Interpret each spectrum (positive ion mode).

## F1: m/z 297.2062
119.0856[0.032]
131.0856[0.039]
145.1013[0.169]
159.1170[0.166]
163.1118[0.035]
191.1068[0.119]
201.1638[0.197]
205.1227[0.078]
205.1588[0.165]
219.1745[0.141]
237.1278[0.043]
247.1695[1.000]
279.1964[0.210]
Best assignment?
Composition C17H29O4+; not identified further. (p = 1.00). It comes off at 545 s.
Fragment ions: 279.1964 C17H27O3+; 247.1695 C16H23O2+; 219.1745 C15H23O+; 205.1588 C14H21O+; 201.1638 C15H21+; 159.1170 C12H15+

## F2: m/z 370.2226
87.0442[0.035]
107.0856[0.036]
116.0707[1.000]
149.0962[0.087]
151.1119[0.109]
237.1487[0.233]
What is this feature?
Composition C19H32NO6+; not identified further. (p = 0.98). It comes off at 545 s.
Fragment ions: 237.1487 C14H21O3+; 151.1119 C10H15O+

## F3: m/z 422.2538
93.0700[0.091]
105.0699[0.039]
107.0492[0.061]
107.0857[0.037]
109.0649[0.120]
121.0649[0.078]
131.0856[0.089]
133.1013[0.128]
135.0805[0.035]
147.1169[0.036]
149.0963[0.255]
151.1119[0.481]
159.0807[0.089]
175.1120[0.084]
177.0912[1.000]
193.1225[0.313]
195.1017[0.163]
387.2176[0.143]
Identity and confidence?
Composition C23H36NO6+; not identified further. (p = 0.99). It comes off at 545 s.
Fragment ions: 387.2176 C23H31O5+; 195.1017 C11H15O3+; 193.1225 C12H17O2+; 177.0912 C11H13O2+; 175.1120 C12H15O+; 159.0807 C11H11O+; 151.1119 C10H15O+; 121.0649 C8H9O+; 109.0649 C7H9O+; 107.0492 C7H7O+; 93.0700 C7H9+

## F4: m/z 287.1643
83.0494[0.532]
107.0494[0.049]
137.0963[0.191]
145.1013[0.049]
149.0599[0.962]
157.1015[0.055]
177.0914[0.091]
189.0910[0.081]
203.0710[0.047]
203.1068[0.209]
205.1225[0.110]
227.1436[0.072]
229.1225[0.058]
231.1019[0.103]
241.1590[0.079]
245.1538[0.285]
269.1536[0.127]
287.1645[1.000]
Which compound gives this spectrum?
Composition C18H23O3+; not identified further. (p = 1.00). It comes off at 546 s.
Fragment ions: 287.1645 precursor; 269.1536 C18H21O2+; 245.1538 C16H21O2+; 241.1590 C17H21O+; 231.1019 C14H15O3+; 229.1225 C15H17O2+; 227.1436 C16H19O+; 205.1225 C13H17O2+; 203.1068 C13H15O2+; 203.0710 C12H11O3+; 189.0910 C12H13O2+; 177.0914 C11H13O2+; 157.1015 C12H13+; 149.0599 C9H9O2+; 137.0963 C9H13O+; 107.0494 C7H7O+; 83.0494 C5H7O+

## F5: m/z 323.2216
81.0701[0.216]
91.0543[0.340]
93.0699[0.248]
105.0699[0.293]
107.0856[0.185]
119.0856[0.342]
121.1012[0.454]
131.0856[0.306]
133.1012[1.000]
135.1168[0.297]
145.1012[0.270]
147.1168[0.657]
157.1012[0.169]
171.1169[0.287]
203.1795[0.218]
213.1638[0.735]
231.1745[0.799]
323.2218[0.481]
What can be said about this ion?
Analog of Dihydrotestosterone (CC12CCC3C(CCC4CC(=O)CCC43C)C1CCC2O); mass difference +31.9898, +O2. So [M+H]+ of C19H30O4. The link is tentative. It comes off at 548 s.
Fragment ions: 323.2218 precursor; 213.1638 C16H21+; 203.1795 C15H23+; 171.1169 C13H15+; 157.1012 C12H13+; 147.1168 C11H15+; 135.1168 C10H15+; 119.0856 C9H11+; 107.0856 C8H11+; 105.0699 C8H9+; 93.0699 C7H9+; 91.0543 C7H7+; 81.0701 C6H9+

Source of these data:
Source given for the study: Ocean Environmental Samples
Acquired on: Q Exactive
Run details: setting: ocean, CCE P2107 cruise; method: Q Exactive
Project: 220420 CCEP2107JA EnvMetabOrbi
